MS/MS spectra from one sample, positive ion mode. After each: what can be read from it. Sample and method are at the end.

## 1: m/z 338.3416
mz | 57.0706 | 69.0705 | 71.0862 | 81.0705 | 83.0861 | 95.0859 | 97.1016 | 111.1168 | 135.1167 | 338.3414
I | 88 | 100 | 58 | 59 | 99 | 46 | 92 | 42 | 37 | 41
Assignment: [M+H]+ of FA 22:1 amide, C22H43NO; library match, given at the level the spectrum supports. The chain is known only by its carbons and double bonds. Elutes at 11.1 min.
Peak assignments: 57.0706 C4H9+; 69.0705 C5H9+; 71.0862 C5H11+; 81.0705 C6H9+; 83.0861 C6H11+; 95.0859 C7H11+; 97.1016 C7H13+; 111.1168 C8H15+; 135.1167 C10H15+; 338.3414 C22H44NO+ (precursor)

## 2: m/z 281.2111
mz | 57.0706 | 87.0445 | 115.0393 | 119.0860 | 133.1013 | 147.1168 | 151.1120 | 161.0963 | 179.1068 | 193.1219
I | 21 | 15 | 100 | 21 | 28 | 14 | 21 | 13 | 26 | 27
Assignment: Ion formula C17H29O3+; adduct and structure open. Confidence 0.96. Elutes at 9.9 min.
Peak assignments: 57.0706 C4H9+; 87.0445 C4H7O2+; 115.0393 C5H7O3+; 119.0860 C9H11+; 133.1013 C10H13+; 147.1168 C11H15+; 151.1120 C10H15O+; 179.1068 C11H15O2+; 193.1219 C12H17O2+ (C5H12O lost)

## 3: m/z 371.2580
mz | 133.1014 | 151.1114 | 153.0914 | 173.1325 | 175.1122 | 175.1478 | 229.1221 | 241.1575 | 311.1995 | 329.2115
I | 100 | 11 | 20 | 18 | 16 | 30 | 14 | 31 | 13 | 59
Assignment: Ion formula C24H35O3+; adduct and structure open. Confidence 0.95. Elutes at 10.5 min.
Peak assignments: 133.1014 C10H13+; 151.1114 C10H15O+; 153.0914 C9H13O2+; 173.1325 C13H17+; 175.1122 C12H15O+; 175.1478 C13H19+; 229.1221 C15H17O2+; 329.2115 C21H29O3+ (C3H6 lost)

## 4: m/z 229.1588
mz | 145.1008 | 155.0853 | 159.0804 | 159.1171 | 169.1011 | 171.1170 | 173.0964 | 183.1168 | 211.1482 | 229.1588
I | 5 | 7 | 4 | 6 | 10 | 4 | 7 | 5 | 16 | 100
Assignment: Ion formula C16H21O+; adduct and structure open. Confidence 1.00. Elutes at 10.3 min.
Peak assignments: 145.1008 C11H13+ (C5H8O lost); 155.0853 C12H11+ (C4H10O lost); 159.0804 C11H11O+ (C5H10 lost); 159.1171 C12H15+ (C4H6O lost); 169.1011 C13H13+ (C3H8O lost); 171.1170 C13H15+ (C3H6O lost); 173.0964 C12H13O+ (C4H8 lost); 183.1168 C14H15+ (C2H6O lost); 211.1482 C16H19+ (H2O lost); 229.1588 C16H21O+ (precursor)

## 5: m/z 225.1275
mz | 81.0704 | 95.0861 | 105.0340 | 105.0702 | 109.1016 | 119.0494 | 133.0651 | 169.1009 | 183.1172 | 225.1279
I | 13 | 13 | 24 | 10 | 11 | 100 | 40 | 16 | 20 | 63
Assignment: Ion formula C16H17O+; adduct and structure open. Confidence 0.99. Elutes at 10.1 min.
Peak assignments: 81.0704 C6H9+; 95.0861 C7H11+; 105.0340 C7H5O+; 105.0702 C8H9+; 109.1016 C8H13+; 119.0494 C8H7O+; 133.0651 C9H9O+ (C7H8 lost); 169.1009 C13H13+ (C3H4O lost); 183.1172 C14H15+ (C2H2O lost); 225.1279 C16H17O+ (precursor)

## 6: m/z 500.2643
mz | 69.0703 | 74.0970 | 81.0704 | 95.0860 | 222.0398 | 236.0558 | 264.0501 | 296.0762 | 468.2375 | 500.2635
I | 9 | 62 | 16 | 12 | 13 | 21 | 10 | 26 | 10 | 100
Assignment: Ion C28H38NO7+, likely [M+H]+ of C28H37NO7; structure open. Confidence 0.94. Elutes at 10.6 min.
Peak assignments: 69.0703 C5H9+; 74.0970 C4H12N+; 81.0704 C6H9+; 95.0860 C7H11+; 222.0398 C10H8NO5+; 236.0558 C11H10NO5+; 264.0501 C12H10NO6+; 500.2635 C28H38NO7+ (precursor)

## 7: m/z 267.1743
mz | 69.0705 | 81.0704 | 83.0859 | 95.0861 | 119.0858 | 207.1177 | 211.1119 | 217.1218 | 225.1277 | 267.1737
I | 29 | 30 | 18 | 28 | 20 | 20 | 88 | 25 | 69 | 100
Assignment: Ion formula C19H23O+; adduct and structure open. Confidence 1.00. Elutes at 10.4 min.
Peak assignments: 69.0705 C5H9+; 81.0704 C6H9+; 83.0859 C6H11+; 95.0861 C7H11+; 119.0858 C9H11+; 207.1177 C16H15+ (C3H8O lost); 211.1119 C15H15O+ (C4H8 lost); 225.1277 C16H17O+ (C3H6 lost); 267.1737 C19H23O+ (precursor)

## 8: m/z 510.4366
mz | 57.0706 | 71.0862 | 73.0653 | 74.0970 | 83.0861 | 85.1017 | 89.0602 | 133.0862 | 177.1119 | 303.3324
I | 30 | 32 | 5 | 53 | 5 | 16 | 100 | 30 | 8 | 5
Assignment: Ion formula C27H60NO7+; adduct and structure open. Confidence 0.99. Elutes at 11.1 min.
Peak assignments: 57.0706 C4H9+; 71.0862 C5H11+; 73.0653 C4H9O+; 83.0861 C6H11+; 85.1017 C6H13+

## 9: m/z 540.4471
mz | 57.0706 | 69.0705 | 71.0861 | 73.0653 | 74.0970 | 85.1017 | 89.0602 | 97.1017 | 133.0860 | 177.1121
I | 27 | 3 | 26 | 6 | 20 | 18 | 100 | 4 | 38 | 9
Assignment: Ion formula C28H62NO8+; adduct and structure open. Class: Organooxygen compounds. Confidence 0.99. Elutes at 10.9 min.
Peak assignments: 57.0706 C4H9+; 71.0861 C5H11+; 73.0653 C4H9O+; 85.1017 C6H13+

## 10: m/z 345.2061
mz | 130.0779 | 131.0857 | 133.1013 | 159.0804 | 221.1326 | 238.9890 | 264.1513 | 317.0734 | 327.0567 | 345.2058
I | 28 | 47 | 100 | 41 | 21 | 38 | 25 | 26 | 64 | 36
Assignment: Ion formula C21H29O4+; adduct and structure open. Confidence 1.00. Elutes at 9.9 min.
Peak assignments: 130.0779 C10H10+•; 131.0857 C10H11+; 133.1013 C10H13+; 159.0804 C11H11O+; 264.1513 C19H20O+•; 345.2058 C21H29O4+ (precursor)

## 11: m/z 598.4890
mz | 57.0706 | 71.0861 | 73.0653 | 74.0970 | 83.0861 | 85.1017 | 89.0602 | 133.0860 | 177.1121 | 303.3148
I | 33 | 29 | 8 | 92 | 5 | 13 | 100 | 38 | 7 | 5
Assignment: Ion formula C31H68NO9+; adduct and structure open. Confidence 1.00. Elutes at 11.1 min.
Peak assignments: 57.0706 C4H9+; 71.0861 C5H11+; 73.0653 C4H9O+; 83.0861 C6H11+; 85.1017 C6H13+

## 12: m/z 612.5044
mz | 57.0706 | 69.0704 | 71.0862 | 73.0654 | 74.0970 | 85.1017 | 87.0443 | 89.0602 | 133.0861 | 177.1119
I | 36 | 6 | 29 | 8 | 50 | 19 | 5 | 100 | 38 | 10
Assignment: Ion formula C32H70NO9+; adduct and structure open. Class: Organooxygen compounds. Confidence 1.00. Elutes at 11.3 min.
Peak assignments: 57.0706 C4H9+; 69.0704 C5H9+; 71.0862 C5H11+; 73.0654 C4H9O+; 85.1017 C6H13+; 87.0443 C4H7O2+

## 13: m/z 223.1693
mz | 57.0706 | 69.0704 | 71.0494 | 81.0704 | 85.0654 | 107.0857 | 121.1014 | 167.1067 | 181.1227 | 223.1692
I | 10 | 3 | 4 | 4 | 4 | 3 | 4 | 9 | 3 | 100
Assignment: Ion formula C14H23O2+; adduct and structure open. Confidence 0.92. Elutes at 10.4 min.
Peak assignments: 57.0706 C4H9+; 69.0704 C5H9+; 71.0494 C4H7O+; 81.0704 C6H9+; 85.0654 C5H9O+; 107.0857 C8H11+; 121.1014 C9H13+; 167.1067 C10H15O2+ (C4H8 lost); 181.1227 C11H17O2+ (C3H6 lost); 223.1692 C14H23O2+ (precursor)

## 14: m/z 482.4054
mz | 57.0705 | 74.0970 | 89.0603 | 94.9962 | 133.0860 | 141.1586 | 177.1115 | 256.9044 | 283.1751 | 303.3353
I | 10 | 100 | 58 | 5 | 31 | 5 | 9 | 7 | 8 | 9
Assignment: Ion formula C25H56NO7+; adduct and structure open. Confidence 0.95. Elutes at 11.2 min.
Peak assignments: 57.0705 C4H9+; 283.1751 C12H27O7+

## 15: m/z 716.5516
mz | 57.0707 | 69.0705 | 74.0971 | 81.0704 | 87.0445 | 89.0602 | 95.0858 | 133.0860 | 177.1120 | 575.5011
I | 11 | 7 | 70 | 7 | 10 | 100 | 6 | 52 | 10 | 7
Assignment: Ion formula C36H78NO12+; adduct and structure open. Class: Organooxygen compounds. Confidence 0.96. Elutes at 10.8 min.
Peak assignments: 57.0707 C4H9+; 69.0705 C5H9+; 81.0704 C6H9+; 87.0445 C4H7O2+; 89.0602 C4H9O2+; 95.0858 C7H11+; 133.0860 C6H13O3+; 177.1120 C8H17O4+

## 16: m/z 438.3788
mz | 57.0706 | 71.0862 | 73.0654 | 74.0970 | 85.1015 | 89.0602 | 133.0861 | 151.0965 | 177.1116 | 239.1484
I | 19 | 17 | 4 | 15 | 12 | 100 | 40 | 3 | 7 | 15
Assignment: Ion C23H52NO6+, likely [M+NH4]+ of C23H48O6; structure open. Confidence 0.98. Elutes at 10.7 min.
Possible structures for C23H48O6 [M+NH4]+ (probability): 2-[2-[2-[2-(2-tridecoxyethoxy)ethoxy]ethoxy]ethoxy]ethanol, CCCCCCCCCCCCCOCCOCCOCCOCCOCCO, p=0.30; none of these, p=0.70
Peak assignments: 57.0706 C4H9+; 71.0862 C5H11+; 85.1015 C6H13+

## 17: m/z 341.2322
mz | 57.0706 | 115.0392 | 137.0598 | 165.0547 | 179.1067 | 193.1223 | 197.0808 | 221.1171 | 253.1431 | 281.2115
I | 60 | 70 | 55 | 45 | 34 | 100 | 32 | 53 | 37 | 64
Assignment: Ion C19H33O5+, likely [M+H]+ of C19H32O5; structure open. Confidence 0.90. Elutes at 10.2 min.
Peak assignments: 57.0706 C4H9+; 115.0392 C5H7O3+; 137.0598 C8H9O2+; 165.0547 C9H9O3+; 179.1067 C11H15O2+; 193.1223 C12H17O2+; 197.0808 C10H13O4+; 281.2115 C17H29O3+ (C2H4O2 lost)

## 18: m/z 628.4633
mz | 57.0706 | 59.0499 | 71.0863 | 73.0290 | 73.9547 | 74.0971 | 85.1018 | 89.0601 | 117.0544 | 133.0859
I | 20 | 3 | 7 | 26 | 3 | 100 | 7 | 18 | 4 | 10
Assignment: Ion formula C31H66NO11+; adduct and structure open. Confidence 0.98. Elutes at 10.7 min.
Peak assignments: 57.0706 C4H9+; 71.0863 C5H11+; 73.0290 C3H5O2+; 85.1018 C6H13+; 89.0601 C4H9O2+; 117.0544 C5H9O3+; 133.0859 C6H13O3+

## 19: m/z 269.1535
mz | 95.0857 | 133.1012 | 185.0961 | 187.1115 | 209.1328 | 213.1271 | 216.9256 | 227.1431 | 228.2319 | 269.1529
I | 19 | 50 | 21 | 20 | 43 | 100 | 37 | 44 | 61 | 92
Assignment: Ion formula C18H21O2+; adduct and structure open. Confidence 1.00. Elutes at 10.3 min.
Peak assignments: 95.0857 C7H11+; 133.1012 C10H13+; 185.0961 C13H13O+ (C5H8O lost); 187.1115 C13H15O+ (C5H6O lost); 209.1328 C16H17+ (C2H4O2 lost); 213.1271 C15H17O+ (C3H4O lost); 227.1431 C16H19O+ (C2H2O lost); 269.1529 C18H21O2+ (precursor)

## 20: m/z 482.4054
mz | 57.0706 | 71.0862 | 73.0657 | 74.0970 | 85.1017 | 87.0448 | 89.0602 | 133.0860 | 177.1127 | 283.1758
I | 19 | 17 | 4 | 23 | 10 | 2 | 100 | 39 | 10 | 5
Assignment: Ion formula C25H56NO7+; adduct and structure open. Confidence 0.95. Elutes at 10.7 min.
Peak assignments: 57.0706 C4H9+; 71.0862 C5H11+; 73.0657 C4H9O+; 85.1017 C6H13+; 283.1758 C12H27O7+

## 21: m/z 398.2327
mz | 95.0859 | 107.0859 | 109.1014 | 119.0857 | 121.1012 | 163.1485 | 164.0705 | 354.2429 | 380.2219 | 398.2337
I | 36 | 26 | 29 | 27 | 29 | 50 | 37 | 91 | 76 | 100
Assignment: Ion formula C24H32NO4+; adduct and structure open. Confidence 0.99. Elutes at 10.6 min.
Peak assignments: 95.0859 C7H11+; 107.0859 C8H11+; 109.1014 C8H13+; 119.0857 C9H11+; 121.1012 C9H13+; 163.1485 C12H19+; 164.0705 C9H10NO2+; 354.2429 C23H32NO2+ (CO2 lost); 380.2219 C24H30NO3+ (H2O lost); 398.2337 C24H32NO4+ (precursor)

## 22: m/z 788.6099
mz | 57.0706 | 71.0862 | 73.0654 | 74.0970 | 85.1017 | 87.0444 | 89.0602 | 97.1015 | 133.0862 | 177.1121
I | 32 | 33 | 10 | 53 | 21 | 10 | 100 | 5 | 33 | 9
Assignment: Ion formula C40H86NO13+; adduct and structure open. Confidence 0.99. Elutes at 11.3 min.
Peak assignments: 57.0706 C4H9+; 71.0862 C5H11+; 73.0654 C4H9O+; 85.1017 C6H13+; 87.0444 C4H7O2+; 89.0602 C4H9O2+; 97.1015 C7H13+; 133.0862 C6H13O3+; 177.1121 C8H17O4+

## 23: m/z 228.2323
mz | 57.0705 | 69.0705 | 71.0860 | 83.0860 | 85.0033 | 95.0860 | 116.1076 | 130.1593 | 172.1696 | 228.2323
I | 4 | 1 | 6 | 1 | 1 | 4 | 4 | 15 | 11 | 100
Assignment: Ion C14H30NO+, likely [M+H]+ of C14H29NO; structure open. Confidence 0.98. Elutes at 10.2 min.
Peak assignments: 57.0705 C4H9+; 69.0705 C5H9+; 71.0860 C5H11+; 83.0860 C6H11+; 95.0860 C7H11+; 116.1076 C6H14NO+; 130.1593 C8H20N+ (C6H10O lost); 172.1696 C10H22NO+ (C4H8 lost); 228.2323 C14H30NO+ (precursor)

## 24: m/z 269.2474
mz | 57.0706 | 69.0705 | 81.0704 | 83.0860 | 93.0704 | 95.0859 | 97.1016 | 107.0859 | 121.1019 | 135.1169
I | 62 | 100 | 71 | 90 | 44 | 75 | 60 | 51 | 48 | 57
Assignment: Ion formula C17H33O2+; adduct and structure open. Confidence 1.00. Elutes at 10.5 min.
Peak assignments: 57.0706 C4H9+; 69.0705 C5H9+; 81.0704 C6H9+; 83.0860 C6H11+; 93.0704 C7H9+; 95.0859 C7H11+; 97.1016 C7H13+; 107.0859 C8H11+; 121.1019 C9H13+; 135.1169 C10H15+

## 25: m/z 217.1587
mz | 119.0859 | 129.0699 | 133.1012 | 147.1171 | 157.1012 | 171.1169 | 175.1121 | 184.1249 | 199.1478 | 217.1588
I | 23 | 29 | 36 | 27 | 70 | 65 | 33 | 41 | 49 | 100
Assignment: Ion formula C15H21O+; adduct and structure open. Possibly formed in the source. Confidence 1.00. Elutes at 10.5 min.
Peak assignments: 119.0859 C9H11+ (C6H10O lost); 129.0699 C10H9+ (C5H12O lost); 133.1012 C10H13+ (C5H8O lost); 147.1171 C11H15+ (C4H6O lost); 157.1012 C12H13+ (C3H8O lost); 171.1169 C13H15+ (C2H6O lost); 175.1121 C12H15O+ (C3H6 lost); 184.1249 C14H16+•; 199.1478 C15H19+ (H2O lost); 217.1588 C15H21O+ (precursor)

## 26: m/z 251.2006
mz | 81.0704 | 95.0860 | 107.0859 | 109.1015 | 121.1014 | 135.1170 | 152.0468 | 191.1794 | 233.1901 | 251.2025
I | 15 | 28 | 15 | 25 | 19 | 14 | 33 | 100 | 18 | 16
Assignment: Ion C16H27O2+, likely [M+H]+ of C16H26O2; structure open. Confidence 0.79. Elutes at 10.1 min.
Possible structures for C16H26O2 [M+H]+ (probability): Sclareolide, CC1(C)CCCC2(C)C1CCC1(C)OC(=O)CC12, p=0.25; CC1CCC2C(C)(C)CCCC23CC(=O)OC13C, p=0.07; CC1CCC2=C(CCCC2(C)C)C1(C)CC(=O)O, p=0.04; CC1(C)CCCC2(C)C3CCC(=O)OC3CCC12, p=0.03; none of these, p=0.61
Peak assignments: 81.0704 C6H9+; 95.0860 C7H11+; 107.0859 C8H11+; 109.1015 C8H13+; 121.1014 C9H13+; 135.1170 C10H15+; 191.1794 C14H23+ (C2H4O2 lost); 233.1901 C16H25O+ (H2O lost); 251.2025 C16H27O2+ (precursor)

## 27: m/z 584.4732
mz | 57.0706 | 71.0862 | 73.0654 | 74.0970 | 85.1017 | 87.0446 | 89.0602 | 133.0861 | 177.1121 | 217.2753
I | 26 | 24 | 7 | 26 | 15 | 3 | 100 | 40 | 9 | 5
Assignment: Ion formula C30H66NO9+; adduct and structure open. Confidence 1.00. Elutes at 10.9 min.
Peak assignments: 57.0706 C4H9+; 71.0862 C5H11+; 73.0654 C4H9O+; 85.1017 C6H13+; 89.0602 C4H9O2+; 133.0861 C6H13O3+; 177.1121 C8H17O4+

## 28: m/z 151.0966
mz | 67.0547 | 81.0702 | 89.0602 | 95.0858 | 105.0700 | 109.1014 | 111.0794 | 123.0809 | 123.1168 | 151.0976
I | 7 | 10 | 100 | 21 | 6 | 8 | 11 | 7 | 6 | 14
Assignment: Ion formula C6H15O4+; adduct and structure open. Possibly formed in the source. Confidence 1.00. Elutes at 10.7 min.
Peak assignments: 67.0547 C5H7+ (CH8O4 lost); 89.0602 C4H9O2+ (C2H6O2 lost); 151.0976 C6H15O4+ (precursor)

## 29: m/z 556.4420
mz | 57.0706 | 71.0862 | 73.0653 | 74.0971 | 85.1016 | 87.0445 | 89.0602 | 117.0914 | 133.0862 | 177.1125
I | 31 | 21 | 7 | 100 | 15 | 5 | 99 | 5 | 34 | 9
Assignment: Ion formula C28H62NO9+; adduct and structure open. Confidence 1.00. Elutes at 10.5 min.
Peak assignments: 57.0706 C4H9+; 71.0862 C5H11+; 73.0653 C4H9O+; 85.1016 C6H13+; 87.0445 C4H7O2+; 89.0602 C4H9O2+; 117.0914 C6H13O2+; 133.0862 C6H13O3+; 177.1125 C8H17O4+

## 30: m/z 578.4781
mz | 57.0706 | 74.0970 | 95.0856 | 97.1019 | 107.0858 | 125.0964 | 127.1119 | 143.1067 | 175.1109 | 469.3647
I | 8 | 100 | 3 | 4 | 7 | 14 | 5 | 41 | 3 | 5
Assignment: The ion is best explained as C35H64NO5+. Elutes at 11.2 min.
Peak assignments: 57.0706 C4H9+; 107.0858 C8H11+; 125.0964 C8H13O+; 127.1119 C8H15O+; 143.1067 C8H15O2+

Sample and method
Source given for the study: environmental samples
Acquired on: Q Exactive HF
Preparation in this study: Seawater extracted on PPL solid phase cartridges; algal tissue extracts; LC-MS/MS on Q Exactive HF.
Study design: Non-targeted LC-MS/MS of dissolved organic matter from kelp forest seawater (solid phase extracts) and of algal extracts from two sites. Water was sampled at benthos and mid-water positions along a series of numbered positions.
Setting: kelp forest site 1
Material: seawater dissolved organic matter
Water position: Mid_water
Extract: PPL solid phase extraction
Project: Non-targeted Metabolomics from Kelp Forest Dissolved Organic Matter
